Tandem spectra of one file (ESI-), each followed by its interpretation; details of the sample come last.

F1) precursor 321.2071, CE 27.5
57.0345 8 C3H5O-
59.0138 2 C2H3O2-
69.0344 1 C4H5O-
89.0244 1 C3H5O3-
97.0656 1 C6H9O-
189.1280 1
273.1855 1
275.2011 2
303.1600 1
321.2069 100 C19H29O4- precursor
ID: The ion is C19H29O4-.

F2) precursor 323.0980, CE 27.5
57.0345 75 C3H5O-
59.0138 100 C2H3O2-
71.0138 50 C3H3O2-
73.0294 28 C3H5O2-
89.0244 46 C3H5O3-
99.0452 57 C5H7O2-
101.0244 53 C4H5O3-
113.0245 24 C5H5O3-
161.0455 97 C6H9O5-
179.0561 27 C6H11O6-
ID: The ion is C12H19O10-.

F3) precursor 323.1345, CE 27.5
59.0138 100 C2H3O2-
71.0138 6 C3H3O2-
78.9591 2
89.0245 4
101.0241 3
113.0247 3
161.0454 6 C6H9O5-
211.0027 2
263.1148 3
ID: The ion is C13H23O9-.

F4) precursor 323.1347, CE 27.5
59.0138 100 C2H3O2-
ID: The ion is C13H23O9-.

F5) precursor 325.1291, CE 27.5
72.9931 70 C2HO3-
123.0453 16 C7H7O2-
134.0374 47 C8H6O2-•
135.0454 25 C8H7O2-
137.0243 11 C7H5O3-
149.0244 17 C8H5O3-
151.0401 100 C8H7O3-
178.0269 23 C9H6O4-•
293.1030 42
325.1291 52 C16H21O7- precursor
ID: Likely formula C16H22O7 ([M-H]-, ion C16H21O7-).

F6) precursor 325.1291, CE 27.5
72.9931 70 C2HO3-
123.0453 16 C7H7O2-
134.0374 47 C8H6O2-•
135.0454 25 C8H7O2-
137.0243 11 C7H5O3-
149.0244 17 C8H5O3-
151.0401 100 C8H7O3-
178.0269 23 C9H6O4-•
293.1030 42
325.1291 52 C16H21O7- precursor
ID: Likely formula C16H22O7 ([M-H]-, ion C16H21O7-).

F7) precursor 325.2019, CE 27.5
111.0816 21 C7H11O-
125.0972 29 C8H13O-
127.1129 12 C8H15O-
137.0970 8 C9H13O-
171.1027 18 C9H15O3-
201.1132 74 C10H17O4-
213.1132 50 C11H17O4-
289.1810 23 C18H25O3- loss of 2 H2O
307.1916 45 C18H27O4- loss of H2O
325.2019 100 C18H29O5- precursor
ID: Likely formula C18H30O5 ([M-H]-, ion C18H29O5-).

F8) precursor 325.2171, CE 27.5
79.9575 2
149.0971 96 C10H13O-
150.1007 4
163.1128 100 C11H15O-
164.1159 5
183.0119 56
184.0200 9
197.0273 2
216.0094 4
325.2173 94 C22H29O2- precursor
ID: Likely formula C22H30O2 ([M-H]-, ion C22H29O2-).
Chance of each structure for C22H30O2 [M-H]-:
- Cc1cc(Cc2cc(C)cc(C(C)(C)C)c2O)c(O)c(C(C)C)c1 (0.19)
- Cc1cc(Cc2cccc(C(C)(C)C)c2O)c(O)c(C(C)(C)C)c1 (0.05)
- Cc1cc(Cc2cc(C(C)(C)C)ccc2O)c(O)c(C(C)(C)C)c1 (0.04)
- Cc1cc(O)c(C(C)C)cc1Cc1cc(C(C)(C)C)c(O)cc1C (0.03)
- Cc1cc(C(C)(C)C)cc(Cc2cc(C(C)(C)C)ccc2O)c1O (in silico) (0.03)
- other (0.66)

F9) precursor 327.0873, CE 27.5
72.9930 4
117.0347 21 C8H5O-
119.0502 45 C8H7O-
135.0452 16 C8H7O2-
145.0295 100 C9H5O2-
146.0326 4
163.0400 32 C9H7O3-
181.0506 52 C9H9O4-
182.0532 2
ID: The ion is C18H15O6-.

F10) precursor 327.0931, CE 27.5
59.0138 23 C2H3O2-
71.0138 100 C3H3O2-
72.9931 21 C2HO3-
87.0087 38 C3H3O3-
89.0246 14 C3H5O3-
115.0038 25 C4H3O4-
129.0193 14 C5H5O4-
135.0300 10 C4H7O5-
147.0299 82 C5H7O5-
147.0663 60 C6H11O4-
ID: Likely formula C11H20O11 ([M-H]-, ion C11H19O11-).
Chance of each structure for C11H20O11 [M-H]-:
- O=C(O)C(O)C(OC1OC(CO)C(O)C(O)C1O)C(O)CO (0.09)
- O=C(O)C(O)C(OC1OC(C(O)CO)C(O)C1O)C(O)CO (in silico) (0.03)
- other (0.88)

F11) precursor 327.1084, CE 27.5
59.0138 15 C2H3O2-
93.0346 5 C6H5O-
121.0659 8 C8H9O-
165.0556 100 C9H9O3-
166.0587 5
327.1081 3 C15H19O8- precursor
ID: Likely formula C15H20O8 ([M-H]-, ion C15H19O8-).

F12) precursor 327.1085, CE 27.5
59.0138 100 C2H3O2-
71.0138 41 C3H3O2-
73.0294 58 C3H5O2-
83.0139 14 C4H3O2-
85.0295 5 C4H5O2-
89.0244 8 C3H5O3-
101.0244 43 C4H5O3-
113.0244 13 C5H5O3-
149.0459 5 C5H9O5-
161.0457 9 C6H9O5-
ID: Likely formula C15H20O8 ([M-H]-, ion C15H19O8-).

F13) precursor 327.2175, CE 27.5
85.0295 7 C4H5O2-
97.0659 5 C6H9O-
171.1027 17 C9H15O3-
183.1389 5 C11H19O2-
211.1339 21 C12H19O3-
221.1186 3
229.1444 13 C12H21O4- loss of C6H10O
239.1287 2
291.1958 3
327.2175 100 C18H31O5- precursor
ID: The ion is C18H31O5-. Class: Fatty Acyls.

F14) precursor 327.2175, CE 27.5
58.0059 2
59.0138 3 C2H3O2-
111.0816 8 C7H11O-
169.1236 6 C10H17O2-
197.1182 46 C11H17O3-
198.1220 2
199.1339 8 C11H19O3-
211.1339 6 C12H19O3-
291.1969 2 C18H27O3- loss of 2 H2O
327.2175 100 C18H31O5- precursor
ID: The ion is C18H31O5-. Class: Fatty Acyls.

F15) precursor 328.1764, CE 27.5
84.0454 7 C4H6NO-
97.0296 4 C5H5O2-
102.0561 48 C4H8NO2-
163.1128 6 C11H15O-
181.1233 12 C11H17O2-
207.1024 33 C12H15O3-
224.1292 3 C12H18NO3-
225.1130 40
310.1664 3 C16H24NO5- loss of H2O
328.1763 100 C16H26NO6- precursor
ID: The ion is C16H26NO6-. Class: Carboxylic acids and derivatives.

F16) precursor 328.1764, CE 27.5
84.0455 6 C4H6NO-
97.0296 4 C5H5O2-
102.0561 49 C4H8NO2-
163.1131 5 C11H15O-
181.1236 11 C11H17O2-
207.1026 32 C12H15O3-
224.1292 4 C12H18NO3-
225.1132 40 C12H17O4-
310.1662 4 C16H24NO5- loss of H2O
328.1764 100 C16H26NO6- precursor
ID: The ion is C16H26NO6-. Class: Carboxylic acids and derivatives.

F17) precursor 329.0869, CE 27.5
61.9883 25
71.0138 11 C3H3O2-
101.0245 8 C4H5O3-
122.0374 100 C7H6O2-•
123.0458 17 C7H7O2-
150.0561 5
161.0455 13 C6H9O5-
165.0557 6 C9H9O3-
167.0346 7
329.0880 7 C14H17O9- precursor
ID: The ion is C14H17O9-.

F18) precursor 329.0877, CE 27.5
59.0138 31 C2H3O2-
71.0138 17 C3H3O2-
123.0451 20 C7H7O2-
152.0116 20 C7H4O4-•
166.0272 15 C8H6O4-•
167.0349 85 C8H7O4-
181.0504 15 C9H9O4-
209.0454 100 C10H9O5-
239.0558 16
269.0664 31
ID: The ion is C14H17O9-.

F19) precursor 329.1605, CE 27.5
59.0138 100 C2H3O2-
225.1494 82
226.1529 6
269.1391 13
329.1602 7 C16H25O7- precursor
ID: The ion is C16H25O7-.

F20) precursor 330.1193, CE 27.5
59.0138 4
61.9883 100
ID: The ion is C14H20NO8-.

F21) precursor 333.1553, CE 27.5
59.0138 41 C2H3O2-
137.0971 14 C9H13O-
155.1077 100 C9H15O2-
171.1027 31 C9H15O3-
199.0974 20 C10H15O4-
217.1079 43 C10H17O5-
273.1342 19
291.1448 82
292.1482 9
333.1545 38 C15H25O8- precursor
ID: The ion is C15H25O8-.

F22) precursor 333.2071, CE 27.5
59.0137 1 C2H3O2-
109.0295 2 C6H5O2-
133.0296 1 C8H5O2-
135.0456 1 C8H7O2-
149.0244 2 C8H5O3-
161.0245 2 C9H5O3-
267.0656 1
269.0813 1
287.2015 1
333.2070 100 C20H29O4- precursor
ID: The ion is C20H29O4-.

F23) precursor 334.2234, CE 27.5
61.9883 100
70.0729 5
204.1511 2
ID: The ion is C16H32NO6-.

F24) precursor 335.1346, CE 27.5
59.0138 10 C2H3O2-
83.0502 5 C5H7O-
101.0244 6 C4H5O3-
111.0816 54 C7H11O-
135.0451 7 C8H7O2-
153.0922 5 C9H13O2-
173.0818 100 C8H13O4-
197.0817 19 C10H13O4-
215.0924 10 C10H15O5-
275.1129 9
ID: Likely formula C14H24O9 ([M-H]-, ion C14H23O9-).
Chance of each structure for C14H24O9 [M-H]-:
- O=C(O)CCCCCCC(=O)OC1OC(CO)C(O)C(O)C1O (in silico) (0.09)
- O=C(O)CCCCCCC(=O)OCC1OC(O)C(O)C(O)C1O (in silico) (0.05)
- other (0.86)

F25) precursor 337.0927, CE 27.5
59.0138 22 C2H3O2- acetate or sugar cross-ring ion
93.0346 25 C6H5O- (*c1ccc(O)cc1)
111.0452 5 C6H7O2-
119.0502 21 C8H7O- (*C=Cc1ccc(O)cc1)
137.0244 4 C7H5O3-
155.0350 4 C7H7O4-
163.0400 15 C9H7O3- coumarate
173.0454 100 C7H9O5- (*C1C(O)CC(O)(C(=O)O)CC1O)
191.0560 14 C7H11O6- quinate
337.0924 6 C16H17O8- precursor
ID: Putatively 4-P-Coumaroylquinic acid (C16H18O8, [M-H]-): c1(O)ccc(C=CC(=O)OC2C(O)CC(O)(C(=O)O)CC2O)cc1.

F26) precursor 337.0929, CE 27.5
59.0138 7
85.0294 5
93.0347 8 C6H5O- (*c1ccc(O)cc1)
111.0450 3 C6H7O2-
119.0502 58 C8H7O- (*C=Cc1ccc(O)cc1)
163.0400 100 C9H7O3- coumarate
164.0436 5
173.0454 19 C7H9O5- (*C1CC(O)(C(=O)O)CC(O)C1O)
191.0560 48 C7H11O6- quinate
337.0930 9 C16H17O8- precursor
ID: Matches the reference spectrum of 1,3,4-trihydroxy-5-[(E)-3-(4-hydroxyphenyl)prop-2-enoyl]oxycyclohexane-1-carboxylic acid. Formula C16H18O8, ion [M-H]-, structure O=C(C=Cc1ccc(O)cc1)OC1CC(O)(C(=O)O)CC(O)C1O. Stereochemistry is not determined.

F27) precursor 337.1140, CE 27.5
59.0138 22 C2H3O2-
71.0138 13 C3H3O2-
75.0087 18 C2H3O3-
85.0295 18 C4H5O2-
87.0451 100 C4H7O2-
99.0089 9 C4H3O3-
113.0245 21 C5H5O3-
163.0402 8 C9H7O3-
249.0614 12
337.1141 75 C13H21O10- precursor
ID: Likely formula C13H22O10 ([M-H]-, ion C13H21O10-).

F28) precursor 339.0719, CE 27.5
59.0138 2
105.0347 3 C7H5O-
133.0296 8 C8H5O2-
177.0192 100 C9H5O4-
178.0226 5
339.0718 13 C15H15O9- precursor
ID: Level 2: Esculin | C15H16O9 | [M-H]- | O=c1ccc2cc(OC3OC(CO)C(O)C(O)C3O)c(O)cc2o1 Alternative with the same formula: Cichoriin (O=c1ccc2cc(O)c(OC3OC(CO)C(O)C(O)C3O)cc2o1).

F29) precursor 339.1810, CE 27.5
125.0608 18 C7H9O2-
143.0713 70 C7H11O3-
151.1126 14 C10H15O-
169.1234 100 C10H17O2-
171.1022 6
183.0121 8
213.1131 95 C11H17O4-
214.1162 7
217.1079 17
339.1783 13
ID: Likely formula C18H28O6 ([M-H]-, ion C18H27O6-).

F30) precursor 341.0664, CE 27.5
59.0138 16 C2H3O2-
71.0138 12 C3H3O2-
89.0244 13 C3H5O3-
123.0452 14 C7H7O2-
133.0295 20 C8H5O2-
137.0245 6 C7H5O3-
150.0322 11 C8H6O3-•
151.0401 24 C8H7O3-
161.0244 52 C9H5O3-
179.0349 100 C9H7O4-
ID: The ion is C18H13O7-.

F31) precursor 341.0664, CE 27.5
59.0138 100 C2H3O2-
71.0138 64 C3H3O2-
89.0244 63 C3H5O3-
93.0346 61 C6H5O-
101.0244 41 C4H5O3-
145.0294 31 C9H5O2-
159.0450 54 C10H7O2-
187.0399 57 C11H7O3-
239.0710 31
253.0867 48
ID: Likely formula C18H14O7 ([M-H]-, ion C18H13O7-).

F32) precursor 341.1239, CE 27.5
59.0138 100 C2H3O2-
71.0138 53 C3H3O2-
73.0294 47 C3H5O2-
89.0244 40 C3H5O3-
101.0244 45 C4H5O3-
113.0245 18 C5H5O3-
119.0351 15 C4H7O4-
119.0502 15 C8H7O-
179.0561 16 C6H11O6-
187.0399 16 C11H7O3-
ID: Likely formula C16H22O8 ([M-H]-, ion C16H21O8-). Class: Organooxygen compounds.

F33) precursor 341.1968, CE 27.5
109.0659 34 C7H9O-
125.0973 26 C8H13O-
127.0766 18 C7H11O2-
201.1133 100 C10H17O4-
209.1185 23 C12H17O3-
213.1131 70 C11H17O4-
251.1286 26
287.1649 22
323.1862 32
341.1967 79 C18H29O6- precursor
ID: Likely formula C18H30O6 ([M-H]-, ion C18H29O6-).

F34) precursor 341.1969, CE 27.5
59.0138 53 C2H3O2-
71.0138 40 C3H3O2-
81.0345 33 C5H5O-
83.0503 31 C5H7O-
89.0244 49 C3H5O3-
111.0452 79 C6H7O2-
151.0765 45 C9H11O2-
169.0871 31 C9H13O3-
171.1028 100 C9H15O3-
179.0561 23 C6H11O6-
ID: The ion is C18H29O6-.

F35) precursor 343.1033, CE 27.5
59.0137 2
93.0346 6 C6H5O-
121.0295 8 C7H5O2-
123.0088 6
124.0166 4
138.0321 3
139.0401 100 C7H7O3-
140.0436 4
343.1038 2 C15H19O9- precursor
ID: Likely formula C15H20O9 ([M-H]-, ion C15H19O9-). Class: Organooxygen compounds.

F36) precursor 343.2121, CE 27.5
59.0138 5 C2H3O2-
111.0816 6 C7H11O-
171.1026 61 C9H15O3-
172.1059 2
185.1181 8 C10H17O3-
201.1130 10 C10H17O4-
213.1140 3 C11H17O4-
215.1287 3 C11H19O4-
325.2025 2
343.2123 100 C18H31O6- precursor
ID: The ion is C18H31O6-.

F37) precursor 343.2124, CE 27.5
59.0139 4 C2H3O2-
84.0218 4
95.0502 5 C6H7O-
171.1027 18 C9H15O3-
209.1182 6 C12H17O3-
211.1338 12 C12H19O3-
229.1443 16
237.1498 9 C14H21O3-
325.2030 7 C18H29O5- loss of H2O
343.2124 100 C18H31O6- precursor
ID: The ion is C18H31O6-. Class: Fatty Acyls.

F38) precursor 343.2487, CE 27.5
99.0816 7 C6H11O-
121.1026 3 C9H13-
125.0970 2 C8H13O-
171.1026 28 C9H15O3-
193.1234 11
211.1338 4 C12H19O3-
225.1493 13
243.1598 5
293.2113 2
343.2486 100 C19H35O5- precursor
ID: Likely formula C19H36O5 ([M-H]-, ion C19H35O5-). Class: Fatty Acyls.
Chance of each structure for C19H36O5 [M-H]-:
- 9,13-dihydroxy-12-methoxyoctadec-10-enoic acid, CCCCCC(O)C(C=CC(O)CCCCCCCC(=O)O)OC (0.30)
- 9,13-dihydroxy-10-methoxyoctadec-11-enoic acid, CCCCCC(O)C=CC(OC)C(O)CCCCCCCC(=O)O (0.05)
- 12,13-dihydroxy-11-methoxy-9-octadecenoic acid, CCCCCC(O)C(O)C(C=CCCCCCCCC(=O)O)OC (0.04)
- other (0.61)

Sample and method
Source given for the study: Canna indica
MS platform: Q Exactive
Dataset: Reference metabolome of Canna indica, several tissues, redundant spectra removed
